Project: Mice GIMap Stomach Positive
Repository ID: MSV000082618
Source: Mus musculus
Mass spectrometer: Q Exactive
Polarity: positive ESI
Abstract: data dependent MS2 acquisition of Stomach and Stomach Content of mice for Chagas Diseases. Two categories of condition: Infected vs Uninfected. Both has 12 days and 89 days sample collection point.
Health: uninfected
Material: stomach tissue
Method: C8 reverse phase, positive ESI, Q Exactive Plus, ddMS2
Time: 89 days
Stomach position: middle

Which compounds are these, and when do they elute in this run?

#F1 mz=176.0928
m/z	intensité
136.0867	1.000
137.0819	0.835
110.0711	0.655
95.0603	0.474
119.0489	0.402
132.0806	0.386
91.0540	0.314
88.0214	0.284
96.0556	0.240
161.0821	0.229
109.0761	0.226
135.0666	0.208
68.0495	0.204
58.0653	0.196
The ion is C8H10N5+. Confidence 0.92. Retention 270 s.
Peaks: m/z 68.0495 C4H6N+ | m/z 95.0603 C5H7N2+ (C3H3N3 lost) | m/z 96.0556 C4H6N3+ (C4H4N2 lost) | m/z 109.0761 C6H9N2+ (C2HN3 lost) | m/z 110.0711 C5H8N3+ (C3H2N2 lost) | m/z 135.0666 C6H7N4+ (C2H3N lost) | m/z 136.0867 C7H10N3+ (CN2 lost) | m/z 137.0819 C6H9N4+ (C2HN lost)

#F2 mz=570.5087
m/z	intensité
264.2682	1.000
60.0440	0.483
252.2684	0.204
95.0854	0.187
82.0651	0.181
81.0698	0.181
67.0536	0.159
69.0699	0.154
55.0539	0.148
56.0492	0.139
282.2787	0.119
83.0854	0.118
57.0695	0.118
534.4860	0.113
The ion is C34H68NO5+. Confidence 0.94. Retention 219 s.
Peaks: m/z 55.0539 C4H7+ | m/z 56.0492 C3H6N+ | m/z 57.0695 C4H9+ | m/z 60.0440 C2H6NO+ | m/z 67.0536 C5H7+ | m/z 69.0699 C5H9+ | m/z 81.0698 C6H9+ | m/z 82.0651 C5H8N+ | m/z 83.0854 C6H11+ | m/z 95.0854 C7H11+ | m/z 252.2684 C17H34N+ | m/z 264.2682 C18H34N+ | m/z 282.2787 C18H36NO+ | m/z 534.4860 C34H64NO3+ (2 H2O lost)

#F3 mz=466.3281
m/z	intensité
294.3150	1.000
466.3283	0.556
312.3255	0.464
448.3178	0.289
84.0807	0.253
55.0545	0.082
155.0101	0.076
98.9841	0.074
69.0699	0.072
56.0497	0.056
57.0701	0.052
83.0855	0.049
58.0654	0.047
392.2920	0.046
The ion is C23H49NO6P+. Confidence 1.00. Retention 188 s.
Peaks: m/z 55.0545 C4H7+ | m/z 56.0497 C3H6N+ | m/z 57.0701 C4H9+ | m/z 58.0654 C3H8N+ | m/z 69.0699 C5H9+ | m/z 83.0855 C6H11+ | m/z 84.0807 C5H10N+ | m/z 98.9841 H4O4P+ | m/z 155.0101 C3H8O5P+ | m/z 294.3150 C20H40N+ | m/z 312.3255 C20H42NO+ | m/z 392.2920 C20H43NO4P+ (C3H6O2 lost) | m/z 448.3178 C23H47NO5P+ (H2O lost) | m/z 466.3283 C23H49NO6P+ precursor

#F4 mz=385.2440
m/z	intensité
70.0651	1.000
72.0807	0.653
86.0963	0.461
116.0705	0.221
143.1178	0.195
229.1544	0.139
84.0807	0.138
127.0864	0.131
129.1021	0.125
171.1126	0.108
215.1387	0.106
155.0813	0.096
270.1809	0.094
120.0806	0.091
C18H33N4O5+; most likely C18H32N4O5 as [M+H]+. No structure assigned. Confidence 0.96. Retention 145 s.
Peaks: m/z 70.0651 C4H8N+ | m/z 72.0807 C4H10N+ | m/z 84.0807 C5H10N+ | m/z 86.0963 C5H12N+ | m/z 116.0705 C5H10NO2+ | m/z 120.0806 C8H10N+ | m/z 127.0864 C6H11N2O+ | m/z 129.1021 C6H13N2O+ | m/z 143.1178 C7H15N2O+ | m/z 155.0813 C7H11N2O2+ | m/z 171.1126 C8H15N2O2+ | m/z 215.1387 C10H19N2O3+ | m/z 229.1544 C11H21N2O3+ | m/z 270.1809 C13H24N3O3+

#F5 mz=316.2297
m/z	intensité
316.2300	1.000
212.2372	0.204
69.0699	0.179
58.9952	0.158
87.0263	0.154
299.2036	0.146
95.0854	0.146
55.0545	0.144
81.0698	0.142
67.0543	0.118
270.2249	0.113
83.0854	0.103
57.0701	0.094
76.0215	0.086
C17H34NO2S+; most likely C17H33NO2S as [M+H]+. No structure assigned. Confidence 0.96. Retention 199 s.
Peaks: m/z 55.0545 C4H7+ | m/z 57.0701 C4H9+ | m/z 58.9952 C2H3S+ | m/z 67.0543 C5H7+ | m/z 69.0699 C5H9+ | m/z 76.0215 C2H6NS+ | m/z 81.0698 C6H9+ | m/z 83.0854 C6H11+ | m/z 87.0263 C4H7S+ | m/z 95.0854 C7H11+ | m/z 212.2372 C14H30N+ | m/z 270.2249 C16H32NS+ (CH2O2 lost) | m/z 299.2036 C17H31O2S+ (NH3 lost) | m/z 316.2300 C17H34NO2S+ precursor
Chance of each structure for C17H33NO2S [M+H]+: 2-tridecyl-1,3-thiazolidine-4-carboxylic acid, CCCCCCCCCCCCCC1NC(C(=O)O)CS1 (0.42) | something else (0.58)

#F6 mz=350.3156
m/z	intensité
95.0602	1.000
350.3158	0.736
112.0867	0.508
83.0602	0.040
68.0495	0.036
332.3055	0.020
C21H40N3O+; most likely C21H39N3O as [M+H]+. No structure assigned. Confidence 0.99. Retention 175 s.
Peaks: m/z 83.0602 C4H7N2+ | m/z 95.0602 C5H7N2+ | m/z 112.0867 C5H10N3+ | m/z 350.3158 C21H40N3O+ precursor

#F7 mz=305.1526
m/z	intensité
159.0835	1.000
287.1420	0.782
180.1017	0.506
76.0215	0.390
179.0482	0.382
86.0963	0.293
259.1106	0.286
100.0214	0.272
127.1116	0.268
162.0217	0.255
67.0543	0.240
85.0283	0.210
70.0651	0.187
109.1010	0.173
C13H25N2O4S+; most likely C13H24N2O4S as [M+H]+. No structure assigned. Confidence 0.92. Retention 149 s.
Peaks: m/z 67.0543 C5H7+ | m/z 70.0651 C4H8N+ | m/z 76.0215 C2H6NS+ | m/z 85.0283 C4H5O2+ | m/z 86.0963 C5H12N+ | m/z 100.0214 C4H6NS+ | m/z 109.1010 C8H13+ | m/z 127.1116 C8H15O+ | m/z 159.0835 C8H15OS+ | m/z 162.0217 C5H8NO3S+ | m/z 179.0482 C5H11N2O3S+ | m/z 180.1017 C10H14NO2+ | m/z 259.1106 C11H19N2O3S+ (C2H6O lost) | m/z 287.1420 C13H23N2O3S+ (H2O lost)

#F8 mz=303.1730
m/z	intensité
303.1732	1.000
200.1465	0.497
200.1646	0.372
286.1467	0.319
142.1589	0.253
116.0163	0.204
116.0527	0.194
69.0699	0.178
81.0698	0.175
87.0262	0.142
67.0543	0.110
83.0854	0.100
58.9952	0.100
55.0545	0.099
The ion is C14H27N2O3S+. Confidence 0.97. Retention 168 s.
Peaks: m/z 55.0545 C4H7+ | m/z 58.9952 C2H3S+ | m/z 67.0543 C5H7+ | m/z 69.0699 C5H9+ | m/z 81.0698 C6H9+ | m/z 83.0854 C6H11+ | m/z 87.0262 C4H7S+ | m/z 116.0163 C4H6NOS+ | m/z 116.0527 C5H10NS+ | m/z 142.1589 C9H20N+ | m/z 200.1465 C11H22NS+ | m/z 200.1646 C11H22NO2+ | m/z 286.1467 C14H24NO3S+ (NH3 lost) | m/z 303.1732 C14H27N2O3S+ precursor

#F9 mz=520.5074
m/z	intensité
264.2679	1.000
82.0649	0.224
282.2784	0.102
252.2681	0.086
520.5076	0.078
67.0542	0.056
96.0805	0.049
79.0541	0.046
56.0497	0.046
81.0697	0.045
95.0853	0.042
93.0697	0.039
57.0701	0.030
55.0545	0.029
The ion is C34H66NO2+. Confidence 1.00. Retention 236 s.
Peaks: m/z 56.0497 C3H6N+ | m/z 67.0542 C5H7+ | m/z 79.0541 C6H7+ | m/z 81.0697 C6H9+ | m/z 82.0649 C5H8N+ | m/z 95.0853 C7H11+ | m/z 96.0805 C6H10N+ | m/z 252.2681 C17H34N+ | m/z 264.2679 C18H34N+ | m/z 282.2784 C18H36NO+ | m/z 520.5076 C34H66NO2+ precursor

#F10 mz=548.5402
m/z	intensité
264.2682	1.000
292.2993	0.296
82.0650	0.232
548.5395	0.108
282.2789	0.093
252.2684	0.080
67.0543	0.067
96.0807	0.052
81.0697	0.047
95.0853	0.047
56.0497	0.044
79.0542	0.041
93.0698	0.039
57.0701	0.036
The ion is C36H70NO2+. Confidence 1.00. Retention 259 s.
Peaks: m/z 56.0497 C3H6N+ | m/z 67.0543 C5H7+ | m/z 79.0542 C6H7+ | m/z 81.0697 C6H9+ | m/z 82.0650 C5H8N+ | m/z 95.0853 C7H11+ | m/z 96.0807 C6H10N+ | m/z 252.2684 C17H34N+ | m/z 264.2682 C18H34N+ | m/z 282.2789 C18H36NO+ | m/z 292.2993 C20H38N+ | m/z 548.5395 C36H70NO2+ precursor

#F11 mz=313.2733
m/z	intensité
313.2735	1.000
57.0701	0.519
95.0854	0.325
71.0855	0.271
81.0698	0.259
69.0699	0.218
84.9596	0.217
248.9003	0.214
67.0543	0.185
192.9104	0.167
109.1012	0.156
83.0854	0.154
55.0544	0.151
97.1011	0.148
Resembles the [M+H-H2O]+ spectrum of MG 22:0 (m/z 397.3676); the precursor differs by -C6H12. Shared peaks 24, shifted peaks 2. That gives C19H37O3+. The scaffold is a hypothesis. Retention 384 s.
Peaks: m/z 55.0544 C4H7+ | m/z 57.0701 C4H9+ | m/z 67.0543 C5H7+ | m/z 69.0699 C5H9+ | m/z 71.0855 C5H11+ | m/z 81.0698 C6H9+ | m/z 83.0854 C6H11+ | m/z 95.0854 C7H11+ | m/z 97.1011 C7H13+ | m/z 109.1012 C8H13+ | m/z 313.2735 C19H37O3+ precursor

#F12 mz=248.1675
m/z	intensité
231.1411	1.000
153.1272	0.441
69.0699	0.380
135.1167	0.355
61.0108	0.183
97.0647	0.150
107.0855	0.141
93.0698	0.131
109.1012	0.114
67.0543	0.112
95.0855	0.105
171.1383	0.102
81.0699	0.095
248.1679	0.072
The ion is C12H26NO2S+. Confidence 0.98. Retention 157 s.
Peaks: m/z 61.0108 C2H5S+ | m/z 67.0543 C5H7+ | m/z 69.0699 C5H9+ | m/z 81.0699 C6H9+ | m/z 93.0698 C7H9+ | m/z 95.0855 C7H11+ | m/z 97.0647 C6H9O+ | m/z 107.0855 C8H11+ | m/z 109.1012 C8H13+ | m/z 135.1167 C10H15+ | m/z 153.1272 C10H17O+ (C2H9NOS lost) | m/z 171.1383 C10H19O2+ (C2H7NS lost) | m/z 231.1411 C12H23O2S+ (NH3 lost) | m/z 248.1679 C12H26NO2S+ precursor

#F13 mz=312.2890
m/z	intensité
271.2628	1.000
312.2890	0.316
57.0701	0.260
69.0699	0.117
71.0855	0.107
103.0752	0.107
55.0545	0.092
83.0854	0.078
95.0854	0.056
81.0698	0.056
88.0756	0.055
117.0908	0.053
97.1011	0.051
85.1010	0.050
Best ion formula, uncertain: C19H38NO2+. Confidence 0.87. Retention 215 s.
Peaks: m/z 55.0545 C4H7+ | m/z 57.0701 C4H9+ | m/z 69.0699 C5H9+ | m/z 71.0855 C5H11+ | m/z 81.0698 C6H9+ | m/z 83.0854 C6H11+ | m/z 85.1010 C6H13+ | m/z 88.0756 C4H10NO+ | m/z 95.0854 C7H11+ | m/z 97.1011 C7H13+ | m/z 103.0752 C5H11O2+ | m/z 117.0908 C6H13O2+ | m/z 271.2628 C17H35O2+ (C2H3N lost) | m/z 312.2890 C19H38NO2+ precursor

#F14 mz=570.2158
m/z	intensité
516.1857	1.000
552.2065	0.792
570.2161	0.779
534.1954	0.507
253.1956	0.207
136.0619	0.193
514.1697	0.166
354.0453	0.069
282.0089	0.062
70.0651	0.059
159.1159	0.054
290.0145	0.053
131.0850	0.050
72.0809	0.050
C26H27F3N9O3+ fits the precursor and fragments; [M+H]+ of C26H26F3N9O3. Structure not assigned. Retention 375 s.
Peaks: m/z 70.0651 C4H8N+ | m/z 72.0809 C4H10N+ | m/z 131.0850 C10H11+ | m/z 159.1159 C12H15+ | m/z 516.1857 C26H21F3N9+ (3 H2O lost) | m/z 534.1954 C26H23F3N9O+ (2 H2O lost) | m/z 552.2065 C26H25F3N9O2+ (H2O lost) | m/z 570.2161 C26H27F3N9O3+ precursor

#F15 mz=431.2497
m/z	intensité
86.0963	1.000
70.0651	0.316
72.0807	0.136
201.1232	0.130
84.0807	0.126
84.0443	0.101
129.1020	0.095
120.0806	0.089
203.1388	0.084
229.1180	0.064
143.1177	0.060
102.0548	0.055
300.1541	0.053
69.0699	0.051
C19H35N4O7+; most likely C19H34N4O7 as [M+H]+. No structure assigned. Confidence 0.94. Retention 145 s.
Peaks: m/z 69.0699 C5H9+ | m/z 70.0651 C4H8N+ | m/z 72.0807 C4H10N+ | m/z 84.0443 C4H6NO+ | m/z 84.0807 C5H10N+ | m/z 86.0963 C5H12N+ | m/z 102.0548 C4H8NO2+ | m/z 120.0806 C8H10N+ | m/z 129.1020 C6H13N2O+ | m/z 143.1177 C7H15N2O+ | m/z 201.1232 C9H17N2O3+ | m/z 203.1388 C9H19N2O3+ | m/z 229.1180 C10H17N2O4+ | m/z 300.1541 C13H22N3O5+

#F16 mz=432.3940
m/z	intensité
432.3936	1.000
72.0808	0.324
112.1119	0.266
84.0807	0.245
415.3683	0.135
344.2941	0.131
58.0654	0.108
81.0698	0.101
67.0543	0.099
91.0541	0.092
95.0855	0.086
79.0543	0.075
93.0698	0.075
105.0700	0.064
C27H50N3O+; most likely C27H49N3O as [M+H]+. No structure assigned. Confidence 0.99. Retention 165 s.
Peaks: m/z 58.0654 C3H8N+ | m/z 67.0543 C5H7+ | m/z 72.0808 C4H10N+ | m/z 79.0543 C6H7+ | m/z 81.0698 C6H9+ | m/z 84.0807 C5H10N+ | m/z 91.0541 C7H7+ | m/z 93.0698 C7H9+ | m/z 95.0855 C7H11+ | m/z 105.0700 C8H9+ | m/z 112.1119 C7H14N+ | m/z 344.2941 C23H38NO+ (C4H12N2 lost) | m/z 415.3683 C27H47N2O+ (NH3 lost) | m/z 432.3936 C27H50N3O+ precursor

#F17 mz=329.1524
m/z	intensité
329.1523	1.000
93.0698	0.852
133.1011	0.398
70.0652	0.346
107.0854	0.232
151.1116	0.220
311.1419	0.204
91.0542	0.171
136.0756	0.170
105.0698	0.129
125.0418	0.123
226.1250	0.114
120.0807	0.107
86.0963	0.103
The ion is C15H25N2O4S+. Confidence 0.95. Retention 151 s.
Peaks: m/z 70.0652 C4H8N+ | m/z 86.0963 C5H12N+ | m/z 91.0542 C7H7+ | m/z 93.0698 C7H9+ | m/z 105.0698 C8H9+ | m/z 107.0854 C8H11+ | m/z 120.0807 C8H10N+ | m/z 125.0418 C7H9S+ | m/z 133.1011 C10H13+ | m/z 136.0756 C8H10NO+ | m/z 151.1116 C10H15O+ | m/z 226.1250 C12H20NOS+ | m/z 311.1419 C15H23N2O3S+ (H2O lost) | m/z 329.1523 C15H25N2O4S+ precursor

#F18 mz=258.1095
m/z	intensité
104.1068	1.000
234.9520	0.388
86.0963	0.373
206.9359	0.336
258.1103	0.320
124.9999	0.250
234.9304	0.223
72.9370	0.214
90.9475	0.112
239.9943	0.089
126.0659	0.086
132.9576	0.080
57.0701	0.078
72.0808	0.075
The ion is C8H21NO6P+. Confidence 0.97. Retention 401 s.
Peaks: m/z 57.0701 C4H9+ | m/z 72.0808 C4H10N+ | m/z 86.0963 C5H12N+ | m/z 104.1068 C5H14NO+ | m/z 124.9999 C2H6O4P+ | m/z 258.1103 C8H21NO6P+ precursor

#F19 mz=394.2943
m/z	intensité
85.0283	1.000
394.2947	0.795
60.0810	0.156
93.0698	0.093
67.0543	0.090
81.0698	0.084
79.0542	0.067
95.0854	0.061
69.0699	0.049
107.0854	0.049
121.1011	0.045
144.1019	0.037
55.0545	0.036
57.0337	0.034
Fragments are those of a acylcarnitine. Mass fits CAR 16:3, C23H39NO4, as [M+H]+. Retention 171 s.
Peaks: m/z 60.0810 C3H10N+ | m/z 67.0543 C5H7+ | m/z 69.0699 C5H9+ | m/z 79.0542 C6H7+ | m/z 81.0698 C6H9+ | m/z 85.0283 C4H5O2+ | m/z 93.0698 C7H9+ | m/z 95.0854 C7H11+ | m/z 107.0854 C8H11+ | m/z 121.1011 C9H13+ | m/z 394.2947 C23H40NO4+ precursor
